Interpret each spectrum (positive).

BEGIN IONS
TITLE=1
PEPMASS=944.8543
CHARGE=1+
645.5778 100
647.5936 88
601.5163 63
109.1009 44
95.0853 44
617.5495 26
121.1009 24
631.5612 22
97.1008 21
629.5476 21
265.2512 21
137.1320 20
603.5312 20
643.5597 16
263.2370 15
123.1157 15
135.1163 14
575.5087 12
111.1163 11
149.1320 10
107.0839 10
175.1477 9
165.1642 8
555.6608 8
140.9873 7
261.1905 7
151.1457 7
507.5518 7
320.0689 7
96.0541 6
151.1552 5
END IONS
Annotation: [M+NH4]+ of TG 57:3, C60H110O6 (rule-based lipid annotation). Elutes at 72.0 min.
Fragment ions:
  95.0853 = C7H11+
  97.1008 = C7H13+
  109.1009 = C8H13+
  111.1163 = C8H15+
  121.1009 = C9H13+
  123.1157 = C9H15+
  135.1163 = C10H15+
  137.1320 = C10H17+
  149.1320 = C11H17+
  175.1477 = C13H19+
  263.2370 = C18H31O+
  265.2512 = C18H33O+
  601.5163 = C39H69O4+
  603.5312 = C39H71O4+
  617.5495 = C40H73O4+
  629.5476 = C41H73O4+
  631.5612 = C41H75O4+
  645.5778 = C42H77O4+
  647.5936 = C42H79O4+

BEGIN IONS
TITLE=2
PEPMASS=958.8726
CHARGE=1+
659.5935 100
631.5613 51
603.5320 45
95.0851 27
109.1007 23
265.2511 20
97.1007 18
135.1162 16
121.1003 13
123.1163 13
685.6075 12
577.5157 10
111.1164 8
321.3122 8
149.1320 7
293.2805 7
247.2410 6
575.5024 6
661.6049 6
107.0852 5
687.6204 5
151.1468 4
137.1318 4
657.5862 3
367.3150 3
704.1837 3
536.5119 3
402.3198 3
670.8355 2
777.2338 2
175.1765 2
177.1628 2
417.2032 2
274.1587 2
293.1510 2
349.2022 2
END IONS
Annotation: Lipid: TG 58:3 (C61H112O6, [M+NH4]+). Elutes at 72.0 min.
Fragment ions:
  95.0851 = C7H11+
  97.1007 = C7H13+
  107.0852 = C8H11+
  109.1007 = C8H13+
  111.1164 = C8H15+
  121.1003 = C9H13+
  123.1163 = C9H15+
  135.1162 = C10H15+
  137.1318 = C10H17+
  149.1320 = C11H17+
  151.1468 = C11H19+
  247.2410 = C18H31+
  265.2511 = C18H33O+
  575.5024 = C37H67O4+
  577.5157 = C37H69O4+
  603.5320 = C39H71O4+
  631.5613 = C41H75O4+
  659.5935 = C43H79O4+
  685.6075 = C45H81O4+

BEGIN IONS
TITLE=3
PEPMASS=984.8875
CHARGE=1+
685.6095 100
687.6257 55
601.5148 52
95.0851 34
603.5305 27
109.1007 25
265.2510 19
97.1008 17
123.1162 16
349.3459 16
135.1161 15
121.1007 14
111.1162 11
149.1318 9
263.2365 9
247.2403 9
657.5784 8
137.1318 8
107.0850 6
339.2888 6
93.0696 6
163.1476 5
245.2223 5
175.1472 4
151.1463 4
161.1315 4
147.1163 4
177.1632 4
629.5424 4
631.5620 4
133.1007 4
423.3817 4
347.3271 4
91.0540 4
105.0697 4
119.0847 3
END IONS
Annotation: Level 3: TG 60:4 | C63H114O6 | [M+NH4]+. Elutes at 72.1 min.
Fragment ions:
  93.0696 = C7H9+
  95.0851 = C7H11+
  97.1008 = C7H13+
  107.0850 = C8H11+
  109.1007 = C8H13+
  111.1162 = C8H15+
  121.1007 = C9H13+
  123.1162 = C9H15+
  135.1161 = C10H15+
  137.1318 = C10H17+
  147.1163 = C11H15+
  149.1318 = C11H17+
  161.1315 = C12H17+
  163.1476 = C12H19+
  175.1472 = C13H19+
  247.2403 = C18H31+
  263.2365 = C18H31O+
  265.2510 = C18H33O+
  339.2888 = C21H39O3+
  349.3459 = C24H45O+
  601.5148 = C39H69O4+
  603.5305 = C39H71O4+
  657.5784 = C43H77O4+
  685.6095 = C45H81O4+
  687.6257 = C45H83O4+

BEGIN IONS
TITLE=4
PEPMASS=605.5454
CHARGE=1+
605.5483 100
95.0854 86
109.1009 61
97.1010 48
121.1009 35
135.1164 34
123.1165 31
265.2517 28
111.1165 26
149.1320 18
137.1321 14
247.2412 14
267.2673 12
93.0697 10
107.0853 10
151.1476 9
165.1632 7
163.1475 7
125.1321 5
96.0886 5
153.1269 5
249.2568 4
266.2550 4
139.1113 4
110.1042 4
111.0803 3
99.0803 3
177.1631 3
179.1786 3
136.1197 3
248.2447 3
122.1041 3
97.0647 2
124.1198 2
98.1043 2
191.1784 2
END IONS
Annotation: Ion C39H73O4+, likely [M+H-H2O]+ of C39H74O5; structure open. Class: Glycerolipids. Elutes at 72.1 min.
Fragment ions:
  93.0697 = C7H9+
  95.0854 = C7H11+
  97.1010 = C7H13+
  107.0853 = C8H11+
  109.1009 = C8H13+
  111.1165 = C8H15+
  121.1009 = C9H13+
  123.1165 = C9H15+
  125.1321 = C9H17+
  135.1164 = C10H15+
  137.1321 = C10H17+
  139.1113 = C9H15O+
  149.1320 = C11H17+
  151.1476 = C11H19+
  153.1269 = C10H17O+
  163.1475 = C12H19+
  165.1632 = C12H21+
  247.2412 = C18H31+
  249.2568 = C18H33+
  265.2517 = C18H33O+
  267.2673 = C18H35O+
  605.5483 = C39H73O4+ precursor

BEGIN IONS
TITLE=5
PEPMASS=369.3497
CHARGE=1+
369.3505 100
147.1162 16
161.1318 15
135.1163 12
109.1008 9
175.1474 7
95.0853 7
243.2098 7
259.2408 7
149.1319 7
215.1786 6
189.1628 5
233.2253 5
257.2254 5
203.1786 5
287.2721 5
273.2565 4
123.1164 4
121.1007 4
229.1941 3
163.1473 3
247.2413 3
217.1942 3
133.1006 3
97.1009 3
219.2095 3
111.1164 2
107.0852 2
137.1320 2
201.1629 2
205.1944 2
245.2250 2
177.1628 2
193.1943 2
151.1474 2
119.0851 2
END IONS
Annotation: Composition C27H45+; not identified further. Class: Steroids and steroid derivatives. Elutes at 72.2 min.
Fragment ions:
  95.0853 = C7H11+
  97.1009 = C7H13+
  107.0852 = C8H11+
  109.1008 = C8H13+
  111.1164 = C8H15+
  119.0851 = C9H11+
  121.1007 = C9H13+
  123.1164 = C9H15+
  133.1006 = C10H13+
  135.1163 = C10H15+
  137.1320 = C10H17+
  147.1162 = C11H15+
  149.1319 = C11H17+
  151.1474 = C11H19+
  161.1318 = C12H17+
  163.1473 = C12H19+
  175.1474 = C13H19+
  177.1628 = C13H21+
  189.1628 = C14H21+
  193.1943 = C14H25+
  201.1629 = C15H21+
  203.1786 = C15H23+
  205.1944 = C15H25+
  215.1786 = C16H23+
  217.1942 = C16H25+
  219.2095 = C16H27+
  229.1941 = C17H25+
  233.2253 = C17H29+
  243.2098 = C18H27+
  245.2250 = C18H29+
  247.2413 = C18H31+
  257.2254 = C19H29+
  259.2408 = C19H31+
  273.2565 = C20H33+
  287.2721 = C21H35+
  369.3505 = C27H45+ precursor

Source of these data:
Organism or sample type: Mus musculus
Mass spectrometer: LTQ Orbitrap Velos
Study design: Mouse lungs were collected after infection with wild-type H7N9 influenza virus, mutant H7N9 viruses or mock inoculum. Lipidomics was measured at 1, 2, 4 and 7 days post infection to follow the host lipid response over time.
Sample: method: lipidomics LC-MS/MS positive mode, LTQ Orbitrap Velos; time: 1 days; material: lung
Study: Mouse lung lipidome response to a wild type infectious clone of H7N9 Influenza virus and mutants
